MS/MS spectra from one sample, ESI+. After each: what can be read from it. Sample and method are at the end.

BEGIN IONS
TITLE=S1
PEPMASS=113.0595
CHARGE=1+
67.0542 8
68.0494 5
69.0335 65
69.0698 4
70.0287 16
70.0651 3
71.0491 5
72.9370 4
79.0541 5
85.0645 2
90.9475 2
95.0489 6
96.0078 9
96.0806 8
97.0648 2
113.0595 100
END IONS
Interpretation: Ion formula C6H9O2+; adduct and structure open. May be an in-source fragment. Estimated probability 1.00. RT 3.1 min.
Fragment ions: m/z 67.0542 C5H7+ loss of CH2O2 | m/z 69.0335 C4H5O+ loss of C2H4O | m/z 69.0698 C5H9+ loss of CO2 | m/z 71.0491 C4H7O+ loss of C2H2O | m/z 95.0489 C6H7O+ loss of H2O | m/z 113.0595 C6H9O2+ precursor

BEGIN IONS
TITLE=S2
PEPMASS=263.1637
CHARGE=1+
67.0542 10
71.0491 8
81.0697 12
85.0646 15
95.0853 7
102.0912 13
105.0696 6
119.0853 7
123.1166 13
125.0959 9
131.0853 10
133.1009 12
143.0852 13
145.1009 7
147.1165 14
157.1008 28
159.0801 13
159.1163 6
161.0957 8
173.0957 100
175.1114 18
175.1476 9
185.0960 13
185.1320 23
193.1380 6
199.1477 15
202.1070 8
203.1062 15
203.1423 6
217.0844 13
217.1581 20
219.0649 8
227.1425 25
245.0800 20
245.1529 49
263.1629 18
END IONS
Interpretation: Ion formula C16H23O3+; adduct and structure open. Estimated probability 1.00. RT 3.1 min.
Fragment ions: m/z 67.0542 C5H7+ loss of C11H16O3 | m/z 71.0491 C4H7O+ loss of C12H16O2 | m/z 81.0697 C6H9+ loss of C10H14O3 | m/z 85.0646 C5H9O+ loss of C11H14O2 | m/z 95.0853 C7H11+ loss of C9H12O3 | m/z 105.0696 C8H9+ loss of C8H14O3 | m/z 119.0853 C9H11+ loss of C7H12O3 | m/z 123.1166 C9H15+ loss of C7H8O3 | m/z 125.0959 C8H13O+ loss of C8H10O2 | m/z 131.0853 C10H11+ loss of C6H12O3 | m/z 143.0852 C11H11+ loss of C5H12O3 | m/z 145.1009 C11H13+ loss of C5H10O3 | m/z 157.1008 C12H13+ loss of C4H10O3 | m/z 159.0801 C11H11O+ loss of C5H12O2 | m/z 159.1163 C12H15+ loss of C4H8O3 | m/z 161.0957 C11H13O+ loss of C5H10O2 | m/z 173.0957 C12H13O+ loss of C4H10O2 | m/z 175.1114 C12H15O+ loss of C4H8O2 | m/z 175.1476 C13H19+ loss of C3H4O3 | m/z 185.0960 C13H13O+ loss of C3H10O2 | m/z 185.1320 C14H17+ loss of C2H6O3 | m/z 199.1477 C15H19+ loss of CH2O2 + H2O | m/z 203.1062 C13H15O2+ loss of C3H8O | m/z 203.1423 C14H19O+ loss of C2H4O2 | m/z 217.1581 C15H21O+ loss of CH2O2 | m/z 227.1425 C16H19O+ loss of 2 H2O | m/z 245.1529 C16H21O2+ loss of H2O | m/z 263.1629 C16H23O3+ precursor

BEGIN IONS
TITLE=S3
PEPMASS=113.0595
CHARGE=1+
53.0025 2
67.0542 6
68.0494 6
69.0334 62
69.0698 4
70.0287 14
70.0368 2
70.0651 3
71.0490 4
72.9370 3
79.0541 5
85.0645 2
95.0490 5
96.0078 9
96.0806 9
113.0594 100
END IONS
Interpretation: Ion formula C6H9O2+; adduct and structure open. Estimated probability 1.00. RT 3.3 min.
Candidates for C6H10O3 [M+H-H2O]+, with the chance of each: (Hydroxyethyl)methacrylate, C=C(C)C(=O)OCCO 39% | none of these 61%
Fragment ions: m/z 67.0542 C5H7+ loss of CH2O2 | m/z 69.0334 C4H5O+ loss of C2H4O | m/z 69.0698 C5H9+ loss of CO2 | m/z 71.0490 C4H7O+ loss of C2H2O | m/z 95.0490 C6H7O+ loss of H2O | m/z 113.0594 C6H9O2+ precursor

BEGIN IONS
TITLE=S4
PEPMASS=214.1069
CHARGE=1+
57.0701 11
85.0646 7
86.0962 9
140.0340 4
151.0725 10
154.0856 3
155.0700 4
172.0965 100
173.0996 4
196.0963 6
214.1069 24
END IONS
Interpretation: Ion formula C10H16NO4+; adduct and structure open. Estimated probability 1.00. RT 3.1 min.
Fragment ions: m/z 57.0701 C4H9+ loss of C6H7NO4 | m/z 85.0646 C5H9O+ loss of C5H7NO3 | m/z 86.0962 C5H12N+ loss of C5H4O4 | m/z 172.0965 C8H14NO3+ loss of C2H2O | m/z 196.0963 C10H14NO3+ loss of H2O | m/z 214.1069 C10H16NO4+ precursor

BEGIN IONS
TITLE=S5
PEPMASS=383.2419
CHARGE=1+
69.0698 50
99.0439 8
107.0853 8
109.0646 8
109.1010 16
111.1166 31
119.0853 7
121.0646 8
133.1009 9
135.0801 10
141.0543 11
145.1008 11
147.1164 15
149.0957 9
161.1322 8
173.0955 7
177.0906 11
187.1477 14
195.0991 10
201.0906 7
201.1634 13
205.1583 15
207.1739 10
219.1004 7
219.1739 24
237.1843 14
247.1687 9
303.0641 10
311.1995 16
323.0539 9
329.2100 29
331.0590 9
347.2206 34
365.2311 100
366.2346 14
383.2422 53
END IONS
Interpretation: Ion formula C21H35O6+; adduct and structure open. Estimated probability 0.99. RT 3.2 min.
Fragment ions: m/z 69.0698 C5H9+ | m/z 99.0439 C5H7O2+ | m/z 107.0853 C8H11+ | m/z 109.0646 C7H9O+ | m/z 109.1010 C8H13+ | m/z 111.1166 C8H15+ | m/z 119.0853 C9H11+ | m/z 121.0646 C8H9O+ | m/z 135.0801 C9H11O+ | m/z 141.0543 C7H9O3+ | m/z 145.1008 C11H13+ | m/z 149.0957 C10H13O+ | m/z 161.1322 C12H17+ | m/z 173.0955 C12H13O+ | m/z 177.0906 C11H13O2+ | m/z 187.1477 C14H19+ loss of C7H16O6 | m/z 201.0906 C13H13O2+ loss of C8H22O4 | m/z 201.1634 C15H21+ loss of C6H14O6 | m/z 205.1583 C14H21O+ loss of C7H14O5 | m/z 207.1739 C14H23O+ loss of C7H12O5 | m/z 219.1739 C15H23O+ loss of C6H12O5 | m/z 237.1843 C15H25O2+ loss of C6H10O4 | m/z 247.1687 C16H23O2+ loss of C5H12O4 | m/z 311.1995 C21H27O2+ loss of H8O4 | m/z 329.2100 C21H29O3+ loss of 3 H2O | m/z 347.2206 C21H31O4+ loss of 2 H2O | m/z 365.2311 C21H33O5+ loss of H2O | m/z 383.2422 C21H35O6+ precursor

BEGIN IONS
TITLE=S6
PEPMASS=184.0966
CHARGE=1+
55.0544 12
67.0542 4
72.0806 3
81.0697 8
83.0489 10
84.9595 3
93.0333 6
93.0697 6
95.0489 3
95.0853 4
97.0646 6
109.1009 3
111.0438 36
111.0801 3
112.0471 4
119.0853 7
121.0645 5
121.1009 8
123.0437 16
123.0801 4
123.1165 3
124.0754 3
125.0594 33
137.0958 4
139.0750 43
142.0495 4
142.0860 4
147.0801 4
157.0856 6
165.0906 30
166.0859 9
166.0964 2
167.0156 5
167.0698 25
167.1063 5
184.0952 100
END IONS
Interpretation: Likely formula C9H13NO3 ([M+H]+, ion C9H14NO3+). Estimated probability 0.91. RT 3.3 min.
Candidates for C9H13NO3 [M+H]+, with the chance of each: 3-Aipta, CC(=O)C1=C(O)C(C(C)C)NC1=O 19% | none of these 81%
Fragment ions: m/z 55.0544 C4H7+ loss of C5H7NO3 | m/z 67.0542 C5H7+ loss of C4H7NO3 | m/z 72.0806 C4H10N+ loss of C5H4O3 | m/z 81.0697 C6H9+ loss of C3H5NO3 | m/z 83.0489 C5H7O+ loss of C4H7NO2 | m/z 93.0333 C6H5O+ loss of C3H9NO2 | m/z 93.0697 C7H9+ loss of C2H5NO3 | m/z 95.0489 C6H7O+ loss of C3H7NO2 | m/z 95.0853 C7H11+ loss of C2H3NO3 | m/z 97.0646 C6H9O+ loss of C3H5NO2 | m/z 109.1009 C8H13+ loss of CHNO3 | m/z 111.0438 C6H7O2+ loss of C3H7NO | m/z 111.0801 C7H11O+ loss of C2H3NO2 | m/z 121.0645 C8H9O+ loss of CH5NO2 | m/z 123.0437 C7H7O2+ loss of C2H7NO | m/z 123.0801 C8H11O+ loss of CH3NO2 | m/z 124.0754 C7H10NO+ loss of C2H4O2 | m/z 125.0594 C7H9O2+ loss of C2H5NO | m/z 139.0750 C8H11O2+ loss of CH3NO | m/z 142.0495 C6H8NO3+ loss of C3H6 | m/z 142.0860 C7H12NO2+ loss of C2H2O | m/z 157.0856 C8H13O3+ loss of HCN | m/z 166.0859 C9H12NO2+ loss of H2O | m/z 167.0698 C9H11O3+ loss of NH3 | m/z 184.0952 C9H14NO3+ precursor

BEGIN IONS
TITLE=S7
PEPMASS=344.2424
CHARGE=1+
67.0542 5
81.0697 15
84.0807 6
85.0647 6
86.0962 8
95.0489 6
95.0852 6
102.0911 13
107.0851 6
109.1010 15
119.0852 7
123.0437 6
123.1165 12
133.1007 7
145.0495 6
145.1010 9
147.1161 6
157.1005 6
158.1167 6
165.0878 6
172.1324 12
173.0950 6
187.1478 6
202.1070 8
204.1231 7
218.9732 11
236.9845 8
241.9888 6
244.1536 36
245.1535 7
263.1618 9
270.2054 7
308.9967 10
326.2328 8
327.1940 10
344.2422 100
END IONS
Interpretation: Ion formula C18H34NO5+; adduct and structure open. Estimated probability 0.98. RT 3.3 min.
Fragment ions: m/z 67.0542 C5H7+ | m/z 81.0697 C6H9+ | m/z 84.0807 C5H10N+ | m/z 85.0647 C5H9O+ | m/z 86.0962 C5H12N+ | m/z 95.0489 C6H7O+ | m/z 95.0852 C7H11+ | m/z 102.0911 C5H12NO+ | m/z 107.0851 C8H11+ | m/z 109.1010 C8H13+ | m/z 119.0852 C9H11+ | m/z 123.0437 C7H7O2+ | m/z 123.1165 C9H15+ | m/z 145.0495 C6H9O4+ loss of C12H25NO | m/z 145.1010 C11H13+ loss of C7H21NO5 | m/z 157.1005 C12H13+ loss of C6H21NO5 | m/z 158.1167 C8H16NO2+ loss of C10H18O3 | m/z 172.1324 C9H18NO2+ loss of C9H16O3 | m/z 173.0950 C12H13O+ loss of C6H21NO4 | m/z 187.1478 C14H19+ loss of C4H15NO5 | m/z 202.1070 C9H16NO4+ loss of C9H18O | m/z 204.1231 C9H18NO4+ loss of C9H16O | m/z 244.1536 C12H22NO4+ loss of C6H12O | m/z 245.1535 C16H21O2+ loss of C2H13NO3 | m/z 270.2054 C15H28NO3+ loss of C3H6O2 | m/z 326.2328 C18H32NO4+ loss of H2O | m/z 344.2422 C18H34NO5+ precursor

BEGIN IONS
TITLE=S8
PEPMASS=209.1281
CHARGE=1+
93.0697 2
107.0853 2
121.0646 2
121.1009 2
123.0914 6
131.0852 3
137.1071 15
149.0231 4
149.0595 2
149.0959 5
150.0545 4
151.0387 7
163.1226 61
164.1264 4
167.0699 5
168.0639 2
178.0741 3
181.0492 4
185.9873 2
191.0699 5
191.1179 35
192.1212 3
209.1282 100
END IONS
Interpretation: Ion formula C11H17N2O2+; adduct and structure open. Estimated probability 0.98. RT 3.2 min.
Fragment ions: m/z 123.0914 C7H11N2+ loss of C4H6O2 | m/z 131.0852 C10H11+ loss of CH6N2O2 | m/z 137.1071 C8H13N2+ loss of C3H4O2 | m/z 149.0959 C10H13O+ loss of CH4N2O | m/z 150.0545 C8H8NO2+ loss of C3H9N | m/z 163.1226 C10H15N2+ loss of CH2O2 | m/z 191.1179 C11H15N2O+ loss of H2O | m/z 209.1282 C11H17N2O2+ precursor

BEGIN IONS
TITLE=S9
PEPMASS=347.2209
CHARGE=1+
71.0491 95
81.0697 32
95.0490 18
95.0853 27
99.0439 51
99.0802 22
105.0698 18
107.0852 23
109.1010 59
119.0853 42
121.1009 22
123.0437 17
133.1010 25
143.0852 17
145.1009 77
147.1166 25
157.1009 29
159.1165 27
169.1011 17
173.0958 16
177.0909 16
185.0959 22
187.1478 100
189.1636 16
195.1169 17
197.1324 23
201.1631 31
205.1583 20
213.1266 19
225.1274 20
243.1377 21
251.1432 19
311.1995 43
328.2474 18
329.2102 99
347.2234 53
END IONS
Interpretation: Unknown. RT 3.2 min.

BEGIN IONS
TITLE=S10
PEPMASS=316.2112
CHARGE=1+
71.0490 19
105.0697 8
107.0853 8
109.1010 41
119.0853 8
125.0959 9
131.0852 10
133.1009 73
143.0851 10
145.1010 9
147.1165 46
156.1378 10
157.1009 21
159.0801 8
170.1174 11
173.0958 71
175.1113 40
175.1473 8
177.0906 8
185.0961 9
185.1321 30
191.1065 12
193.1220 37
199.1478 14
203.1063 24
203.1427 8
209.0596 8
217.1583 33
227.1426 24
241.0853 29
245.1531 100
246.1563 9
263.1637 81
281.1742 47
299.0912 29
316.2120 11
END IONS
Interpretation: Likely formula C16H26O5 ([M+NH4]+, ion C16H30NO5+). Estimated probability 0.98. RT 3.3 min.
Fragment ions: m/z 71.0490 C4H7O+ | m/z 105.0697 C8H9+ | m/z 107.0853 C8H11+ | m/z 109.1010 C8H13+ | m/z 119.0853 C9H11+ loss of C7H19NO5 | m/z 125.0959 C8H13O+ loss of C8H17NO4 | m/z 131.0852 C10H11+ loss of C6H19NO5 | m/z 143.0851 C11H11+ loss of C5H19NO5 | m/z 145.1010 C11H13+ loss of C5H17NO5 | m/z 156.1378 C9H18NO+ loss of C7H12O4 | m/z 157.1009 C12H13+ loss of C4H17NO5 | m/z 159.0801 C11H11O+ loss of C5H19NO4 | m/z 170.1174 C9H16NO2+ loss of C7H14O3 | m/z 173.0958 C12H13O+ loss of C4H17NO4 | m/z 175.1473 C13H19+ loss of C3H11NO5 | m/z 185.0961 C13H13O+ loss of C3H17NO4 | m/z 185.1321 C14H17+ loss of C2H13NO5 | m/z 199.1478 C15H19+ loss of CH11NO5 | m/z 203.1063 C13H15O2+ loss of C3H15NO3 | m/z 203.1427 C14H19O+ loss of C2H11NO4 | m/z 217.1583 C15H21O+ loss of CH9NO4 | m/z 227.1426 C16H19O+ loss of H11NO4 | m/z 245.1531 C16H21O2+ loss of H9NO3 | m/z 263.1637 C16H23O3+ loss of 2 H2O + NH3 | m/z 281.1742 C16H25O4+ loss of H2O + NH3 | m/z 316.2120 C16H30NO5+ precursor

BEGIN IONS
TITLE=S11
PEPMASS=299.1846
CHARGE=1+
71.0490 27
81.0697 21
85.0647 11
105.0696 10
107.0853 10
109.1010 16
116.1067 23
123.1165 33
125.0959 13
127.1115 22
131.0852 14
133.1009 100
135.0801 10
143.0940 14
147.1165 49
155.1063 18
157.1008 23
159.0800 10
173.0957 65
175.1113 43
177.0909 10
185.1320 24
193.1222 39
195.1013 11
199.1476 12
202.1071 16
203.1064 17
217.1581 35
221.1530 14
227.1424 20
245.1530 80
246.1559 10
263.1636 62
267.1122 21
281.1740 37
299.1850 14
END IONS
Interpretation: Ion formula C16H27O5+; adduct and structure open. Estimated probability 0.99. RT 3.2 min.
Fragment ions: m/z 71.0490 C4H7O+ | m/z 81.0697 C6H9+ | m/z 85.0647 C5H9O+ | m/z 105.0696 C8H9+ loss of C8H18O5 | m/z 107.0853 C8H11+ loss of C8H16O5 | m/z 109.1010 C8H13+ loss of C8H14O5 | m/z 123.1165 C9H15+ loss of C7H12O5 | m/z 125.0959 C8H13O+ loss of C8H14O4 | m/z 127.1115 C8H15O+ loss of C8H12O4 | m/z 131.0852 C10H11+ loss of C6H16O5 | m/z 135.0801 C9H11O+ loss of C7H16O4 | m/z 155.1063 C9H15O2+ loss of C7H12O3 | m/z 157.1008 C12H13+ loss of C4H14O5 | m/z 159.0800 C11H11O+ loss of C5H16O4 | m/z 185.1320 C14H17+ loss of C2H10O5 | m/z 193.1222 C12H17O2+ loss of C4H10O3 | m/z 195.1013 C11H15O3+ loss of C5H12O2 | m/z 199.1476 C15H19+ loss of CH8O5 | m/z 203.1064 C13H15O2+ loss of C3H12O3 | m/z 217.1581 C15H21O+ loss of CH6O4 | m/z 221.1530 C14H21O2+ loss of C2H6O3 | m/z 227.1424 C16H19O+ loss of H8O4 | m/z 245.1530 C16H21O2+ loss of 3 H2O | m/z 263.1636 C16H23O3+ loss of 2 H2O | m/z 281.1740 C16H25O4+ loss of H2O | m/z 299.1850 C16H27O5+ precursor

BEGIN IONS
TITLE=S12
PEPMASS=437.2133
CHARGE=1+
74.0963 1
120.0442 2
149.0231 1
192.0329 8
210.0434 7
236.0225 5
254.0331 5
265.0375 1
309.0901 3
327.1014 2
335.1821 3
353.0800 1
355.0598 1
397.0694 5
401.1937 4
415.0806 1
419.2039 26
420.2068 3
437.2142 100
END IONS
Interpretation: Ion formula C21H34NaO8+; adduct and structure open. Estimated probability 0.91. RT 3.1 min.
Fragment ions: m/z 335.1821 C17H28NaO5+ loss of C4H6O3 | m/z 419.2039 C21H32NaO7+ loss of H2O | m/z 437.2142 C21H34NaO8+ precursor

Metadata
Organism or sample type: Alternaria
Instrument: Q Exactive
Study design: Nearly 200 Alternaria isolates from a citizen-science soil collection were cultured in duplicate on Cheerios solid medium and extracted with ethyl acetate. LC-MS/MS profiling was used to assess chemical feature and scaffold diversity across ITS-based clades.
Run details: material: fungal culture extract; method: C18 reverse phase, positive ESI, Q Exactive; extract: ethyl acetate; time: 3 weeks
Dataset: Chemical and Genetic Fungal Diversity
Accession: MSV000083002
